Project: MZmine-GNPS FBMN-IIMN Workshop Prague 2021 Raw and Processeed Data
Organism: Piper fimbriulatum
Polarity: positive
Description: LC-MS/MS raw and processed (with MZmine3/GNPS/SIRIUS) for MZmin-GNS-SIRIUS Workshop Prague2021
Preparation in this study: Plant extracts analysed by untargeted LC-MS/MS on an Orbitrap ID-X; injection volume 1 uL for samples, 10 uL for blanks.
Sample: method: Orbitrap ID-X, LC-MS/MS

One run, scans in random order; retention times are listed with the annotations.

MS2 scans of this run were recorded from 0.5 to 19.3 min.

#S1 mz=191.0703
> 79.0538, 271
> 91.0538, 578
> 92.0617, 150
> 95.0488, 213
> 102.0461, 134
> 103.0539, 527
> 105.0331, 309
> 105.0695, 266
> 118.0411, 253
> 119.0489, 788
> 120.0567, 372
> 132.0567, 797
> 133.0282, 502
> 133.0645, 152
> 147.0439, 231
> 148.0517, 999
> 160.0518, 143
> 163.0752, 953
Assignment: Putatively 3,4-Dimethoxycinnamic acid (C11H12O4, [M+H-H2O]+): COc1ccc(C=CC(=O)O)cc1OC. RT = 7.9 min.
Peak formulas, by exact mass: 163.0752 = C10H11O2+ (loss of CO); 160.0518 = C10H8O2+•; 148.0517 = C9H8O2+•; 147.0439 = C9H7O2+ coumaroyl acylium; 133.0645 = C9H9O+ (loss of C2H2O2); 133.0282 = C8H5O2+ (loss of C3H6O); 132.0567 = C9H8O+•; 120.0567 = C8H8O+•; 119.0489 = C8H7O+ (loss of C3H4O2); 118.0411 = C8H6O+•; 105.0695 = C8H9+ (loss of C3H2O3); 105.0331 = C7H5O+ (loss of C4H6O2); 103.0539 = C8H7+ (loss of C3H4O3); 102.0461 = C8H6+•; 95.0488 = C6H7O+ (loss of C5H4O2); 92.0617 = C7H8+•; 91.0538 = C7H7+ benzyl/tropylium; 79.0538 = C6H7+

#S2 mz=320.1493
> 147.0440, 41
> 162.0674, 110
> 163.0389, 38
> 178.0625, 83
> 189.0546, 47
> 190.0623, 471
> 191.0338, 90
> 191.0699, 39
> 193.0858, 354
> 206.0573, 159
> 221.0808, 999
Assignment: Dihydropiplartine, C17H21NO5, [M+H]+, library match (level 2). SMILES COc1cc(C=CC(=O)N2CCCCC2=O)cc(OC)c1OC. RT = 7.7 min.
Peak formulas, by exact mass: 221.0808 = C12H13O4+ from *C(=O)C=Cc1cc(OC)c(OC)c(OC)c1; 206.0573 = C11H10O4+•; 193.0858 = C11H13O3+ from *C=Cc1cc(OC)c(OC)c(OC)c1; 190.0623 = C11H10O3+•; 189.0546 = C11H9O3+; 163.0389 = C9H7O3+ caffeoyl acylium; 162.0674 = C10H10O2+•; 147.0440 = C9H7O2+ coumaroyl acylium

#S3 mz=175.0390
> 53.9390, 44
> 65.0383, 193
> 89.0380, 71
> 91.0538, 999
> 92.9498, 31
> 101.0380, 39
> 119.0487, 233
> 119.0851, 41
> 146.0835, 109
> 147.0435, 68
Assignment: Composition C10H7O3+; not identified further. Possibly formed in the source. RT = 7.4 min.
Peak formulas, by exact mass: 147.0435 = C9H7O2+ (loss of CO); 119.0487 = C8H7O+ (loss of C2O2); 91.0538 = C7H7+ (loss of C3O3); 89.0380 = C7H5+ (loss of C3H2O3)

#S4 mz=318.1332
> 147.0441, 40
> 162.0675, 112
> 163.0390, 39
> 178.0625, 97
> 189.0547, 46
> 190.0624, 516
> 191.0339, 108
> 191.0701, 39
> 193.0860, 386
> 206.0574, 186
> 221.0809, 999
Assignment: C17H19NO5, seen as [M+H]+. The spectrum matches Piperlongumine, COc1cc(C=CC(=O)N2CCC=CC2=O)cc(OC)c1OC (MSI level 2). RT = 7.4 min.
Peak formulas, by exact mass: 221.0809 = C12H13O4+ from *C(=O)C=Cc1cc(OC)c(OC)c(OC)c1; 206.0574 = C11H10O4+•; 193.0860 = C11H13O3+ from *C=Cc1cc(OC)c(OC)c(OC)c1; 191.0701 = C11H11O3+; 191.0339 = C10H7O4+; 190.0624 = C11H10O3+•; 189.0547 = C11H9O3+; 163.0390 = C9H7O3+ caffeoyl acylium; 162.0675 = C10H10O2+•; 147.0441 = C9H7O2+ coumaroyl acylium

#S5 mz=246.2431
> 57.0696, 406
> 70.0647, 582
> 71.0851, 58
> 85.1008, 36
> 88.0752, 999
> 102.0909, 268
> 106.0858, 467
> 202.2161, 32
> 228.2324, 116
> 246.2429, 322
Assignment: Composition C14H32NO2+; not identified further. RT = 7.5 min.
Peak formulas, by exact mass: 246.2429 = C14H32NO2+ (precursor); 228.2324 = C14H30NO+ (loss of H2O); 71.0851 = C5H11+; 57.0696 = C4H9+

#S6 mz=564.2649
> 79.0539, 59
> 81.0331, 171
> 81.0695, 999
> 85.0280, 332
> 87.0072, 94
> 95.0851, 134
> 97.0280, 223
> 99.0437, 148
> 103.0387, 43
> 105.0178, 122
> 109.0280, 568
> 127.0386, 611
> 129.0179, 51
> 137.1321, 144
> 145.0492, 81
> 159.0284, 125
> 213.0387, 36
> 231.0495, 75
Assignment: Ion C25H42NO13+, likely [M+NH4]+ of C25H38O13; structure open. RT = 8.1 min.
Peak formulas, by exact mass: 231.0495 = C9H11O7+; 159.0284 = C6H7O5+; 145.0492 = C6H9O4+; 137.1321 = C10H17+; 129.0179 = C5H5O4+; 127.0386 = C6H7O3+; 109.0280 = C6H5O2+; 105.0178 = C3H5O4+; 103.0387 = C4H7O3+; 99.0437 = C5H7O2+; 97.0280 = C5H5O2+; 95.0851 = C7H11+; 87.0072 = C3H3O3+; 85.0280 = C4H5O2+; 81.0695 = C6H9+; 81.0331 = C5H5O+; 79.0539 = C6H7+

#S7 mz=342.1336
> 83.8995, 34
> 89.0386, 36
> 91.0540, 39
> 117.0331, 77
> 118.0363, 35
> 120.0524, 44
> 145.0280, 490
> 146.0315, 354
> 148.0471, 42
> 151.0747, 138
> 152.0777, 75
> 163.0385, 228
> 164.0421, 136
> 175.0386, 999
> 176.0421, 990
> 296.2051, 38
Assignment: Composition C19H20NO5+; not identified further. RT = 7.5 min.
Peak formulas, by exact mass: 175.0386 = C10H7O3+; 163.0385 = C9H7O3+; 151.0747 = C9H11O2+; 145.0280 = C9H5O2+; 117.0331 = C8H5O+

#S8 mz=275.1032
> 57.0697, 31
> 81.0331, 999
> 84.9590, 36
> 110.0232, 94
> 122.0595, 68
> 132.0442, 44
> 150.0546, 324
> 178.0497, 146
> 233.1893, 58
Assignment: Ion C14H15N2O4+, likely [M+H]+ of C14H14N2O4; structure open. RT = 8.3 min.
Peak formulas, by exact mass: 178.0497 = C9H8NO3+ (loss of C5H7NO); 150.0546 = C8H8NO2+; 132.0442 = C8H6NO+; 122.0595 = C7H8NO+; 110.0232 = C5H4NO2+; 81.0331 = C5H5O+

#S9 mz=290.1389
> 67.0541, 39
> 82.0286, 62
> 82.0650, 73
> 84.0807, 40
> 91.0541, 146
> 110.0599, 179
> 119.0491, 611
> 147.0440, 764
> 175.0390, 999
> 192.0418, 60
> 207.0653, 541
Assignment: Ion C16H20NO4+, likely [M+H]+ of C16H19NO4; structure open. RT = 7.6 min.
Possible structures for C16H19NO4 [M+H]+ (probability): COc1cc(C=CC(=O)N2C=CCCC2)cc(OC)c1O (in silico): 0.16; other: 0.84
Peak formulas, by exact mass: 207.0653 = C11H11O4+ (loss of C5H9N); 175.0390 = C10H7O3+; 147.0440 = C9H7O2+; 119.0491 = C8H7O+; 110.0599 = C6H8NO+; 91.0541 = C7H7+; 84.0807 = C5H10N+; 82.0650 = C5H8N+; 82.0286 = C4H4NO+

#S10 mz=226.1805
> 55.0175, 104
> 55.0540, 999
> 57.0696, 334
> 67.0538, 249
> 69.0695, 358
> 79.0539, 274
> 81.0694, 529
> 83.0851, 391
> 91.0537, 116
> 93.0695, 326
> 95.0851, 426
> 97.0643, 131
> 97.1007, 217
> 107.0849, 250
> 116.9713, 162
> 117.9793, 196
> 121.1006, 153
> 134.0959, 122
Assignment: Composition C13H24NO2+; not identified further. RT = 7.5 min.
Peak formulas, by exact mass: 121.1006 = C9H13+; 107.0849 = C8H11+; 97.1007 = C7H13+; 97.0643 = C6H9O+; 95.0851 = C7H11+; 93.0695 = C7H9+; 91.0537 = C7H7+; 83.0851 = C6H11+; 81.0694 = C6H9+; 79.0539 = C6H7+; 69.0695 = C5H9+; 67.0538 = C5H7+; 57.0696 = C4H9+; 55.0540 = C4H7+; 55.0175 = C3H3O+

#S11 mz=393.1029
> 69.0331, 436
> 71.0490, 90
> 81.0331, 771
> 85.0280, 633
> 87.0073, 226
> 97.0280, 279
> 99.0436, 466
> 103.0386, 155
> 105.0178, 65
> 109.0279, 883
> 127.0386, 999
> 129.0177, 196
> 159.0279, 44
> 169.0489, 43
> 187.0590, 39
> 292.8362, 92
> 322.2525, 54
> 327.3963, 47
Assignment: Composition C15H21O12+; not identified further. RT = 8.1 min.
Peak formulas, by exact mass: 169.0489 = C8H9O4+; 159.0279 = C6H7O5+; 129.0177 = C5H5O4+; 127.0386 = C6H7O3+; 109.0279 = C6H5O2+; 105.0178 = C3H5O4+; 103.0386 = C4H7O3+; 99.0436 = C5H7O2+; 97.0280 = C5H5O2+; 87.0073 = C3H3O3+; 85.0280 = C4H5O2+; 81.0331 = C5H5O+; 71.0490 = C4H7O+; 69.0331 = C4H5O+

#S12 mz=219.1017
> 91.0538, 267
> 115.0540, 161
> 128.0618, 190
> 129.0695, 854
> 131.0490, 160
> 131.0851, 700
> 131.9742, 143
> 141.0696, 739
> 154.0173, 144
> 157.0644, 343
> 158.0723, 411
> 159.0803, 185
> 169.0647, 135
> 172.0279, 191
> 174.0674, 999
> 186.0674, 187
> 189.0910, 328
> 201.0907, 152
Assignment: Composition C13H15O3+; not identified further. RT = 7.4 min.
Peak formulas, by exact mass: 201.0907 = C13H13O2+ (loss of H2O); 189.0910 = C12H13O2+ (loss of CH2O); 186.0674 = C12H10O2+•; 174.0674 = C11H10O2+•; 169.0647 = C12H9O+ (loss of CH6O2); 159.0803 = C11H11O+ (loss of C2H4O2); 158.0723 = C11H10O+•; 157.0644 = C11H9O+ (loss of C2H6O2); 141.0696 = C11H9+ (loss of C2H6O3); 131.0851 = C10H11+ (loss of C3H4O3); 131.0490 = C9H7O+ (loss of C4H8O2); 129.0695 = C10H9+ (loss of C3H6O3); 128.0618 = C10H8+•; 115.0540 = C9H7+; 91.0538 = C7H7+

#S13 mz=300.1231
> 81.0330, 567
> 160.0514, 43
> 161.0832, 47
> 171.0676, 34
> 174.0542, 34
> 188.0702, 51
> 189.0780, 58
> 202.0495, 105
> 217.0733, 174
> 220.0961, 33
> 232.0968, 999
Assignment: Ion C17H18NO4+, likely [M+H]+ of C17H17NO4; structure open. RT = 8.2 min.
Peak formulas, by exact mass: 232.0968 = C13H14NO3+ (loss of C4H4O); 217.0733 = C12H11NO3+•; 202.0495 = C11H8NO3+ (loss of C6H10O); 188.0702 = C11H10NO2+; 81.0330 = C5H5O+

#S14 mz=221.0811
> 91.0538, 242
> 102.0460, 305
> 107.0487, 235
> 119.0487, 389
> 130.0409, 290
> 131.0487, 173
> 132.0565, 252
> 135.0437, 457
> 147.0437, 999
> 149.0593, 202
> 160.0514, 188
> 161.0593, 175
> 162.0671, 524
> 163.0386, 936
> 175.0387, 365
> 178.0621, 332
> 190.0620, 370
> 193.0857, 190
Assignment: Composition C12H13O4+; not identified further. RT = 7.6 min.
Peak formulas, by exact mass: 193.0857 = C11H13O3+ (loss of CO); 190.0620 = C11H10O3+•; 178.0621 = C10H10O3+•; 175.0387 = C10H7O3+ (loss of C2H6O); 163.0386 = C9H7O3+ (loss of C3H6O); 162.0671 = C10H10O2+•; 161.0593 = C10H9O2+ (loss of C2H4O2); 160.0514 = C10H8O2+•; 149.0593 = C9H9O2+ (loss of C3H4O2); 147.0437 = C9H7O2+ (loss of C3H6O2); 135.0437 = C8H7O2+ (loss of C4H6O2); 132.0565 = C9H8O+•; 131.0487 = C9H7O+ (loss of C3H6O3); 130.0409 = C9H6O+•; 119.0487 = C8H7O+; 107.0487 = C7H7O+; 102.0460 = C8H6+•; 91.0538 = C7H7+

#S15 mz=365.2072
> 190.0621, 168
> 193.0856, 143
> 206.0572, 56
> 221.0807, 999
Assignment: Ion C19H29N2O5+, likely [M+H]+ of C19H28N2O5; structure open. RT = 7.7 min.
Possible structures for C19H28N2O5 [M+H]+ (probability): COc1cc(C=CC(=O)NCCCN2CCOCC2)cc(OC)c1OC (in silico): 0.20; other: 0.80
Peak formulas, by exact mass: 221.0807 = C12H13O4+; 193.0856 = C11H13O3+; 190.0621 = C11H10O3+•

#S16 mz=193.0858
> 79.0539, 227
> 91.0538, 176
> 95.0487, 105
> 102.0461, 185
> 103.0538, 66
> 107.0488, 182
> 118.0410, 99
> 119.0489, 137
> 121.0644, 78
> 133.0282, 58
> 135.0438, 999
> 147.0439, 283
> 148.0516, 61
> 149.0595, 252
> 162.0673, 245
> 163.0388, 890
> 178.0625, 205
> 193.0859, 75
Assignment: Composition C11H13O3+; not identified further. RT = 8.2 min.
Peak formulas, by exact mass: 193.0859 = C11H13O3+ (precursor); 178.0625 = C10H10O3+•; 163.0388 = C9H7O3+ (loss of C2H6); 162.0673 = C10H10O2+•; 149.0595 = C9H9O2+ (loss of C2H4O); 147.0439 = C9H7O2+ (loss of C2H6O); 135.0438 = C8H7O2+ (loss of C3H6O); 133.0282 = C8H5O2+ (loss of C3H8O); 121.0644 = C8H9O+ (loss of C3H4O2); 119.0489 = C8H7O+ (loss of C3H6O2); 107.0488 = C7H7O+ (loss of C4H6O2); 103.0538 = C8H7+ (loss of C3H6O3); 102.0461 = C8H6+•; 95.0487 = C6H7O+ (loss of C5H6O2); 91.0538 = C7H7+; 79.0539 = C6H7+

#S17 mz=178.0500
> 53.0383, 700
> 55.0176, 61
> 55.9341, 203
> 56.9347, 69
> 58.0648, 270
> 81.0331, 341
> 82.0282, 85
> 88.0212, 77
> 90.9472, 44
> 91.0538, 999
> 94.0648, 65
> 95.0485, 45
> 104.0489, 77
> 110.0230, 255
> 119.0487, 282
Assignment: Ion formula probably C9H8NO3+. RT = 7.9 min.
Peak formulas, by exact mass: 119.0487 = C8H7O+ (loss of CHNO2); 110.0230 = C5H4NO2+ (loss of C4H4O); 104.0489 = C7H6N+ (loss of C2H2O3); 95.0485 = C6H7O+ (loss of C3HNO2); 94.0648 = C6H8N+ (loss of C3O3); 91.0538 = C7H7+ (loss of C2HNO3); 82.0282 = C4H4NO+ (loss of C5H4O2); 81.0331 = C5H5O+ (loss of C4H3NO2); 55.0176 = C3H3O+; 53.0383 = C4H5+

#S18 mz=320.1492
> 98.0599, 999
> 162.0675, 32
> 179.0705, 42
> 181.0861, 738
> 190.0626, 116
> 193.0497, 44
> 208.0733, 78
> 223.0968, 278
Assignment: Ion C17H22NO5+, likely [M+H]+ of C17H21NO5; structure open. RT = 8.0 min.
Possible structures for C17H21NO5 [M+H]+ (probability): Dihydropiplartine, COc1cc(CCC(=O)N2CCC=CC2=O)cc(OC)c1OC: 0.22; COc1cc(CCC(=O)N2C=CC(=O)CC2)cc(OC)c1OC: 0.08; other: 0.70
Peak formulas, by exact mass: 223.0968 = C12H15O4+ (loss of C5H7NO); 193.0497 = C10H9O4+; 190.0626 = C11H10O3+•; 181.0861 = C10H13O3+; 179.0705 = C10H11O3+; 98.0599 = C5H8NO+
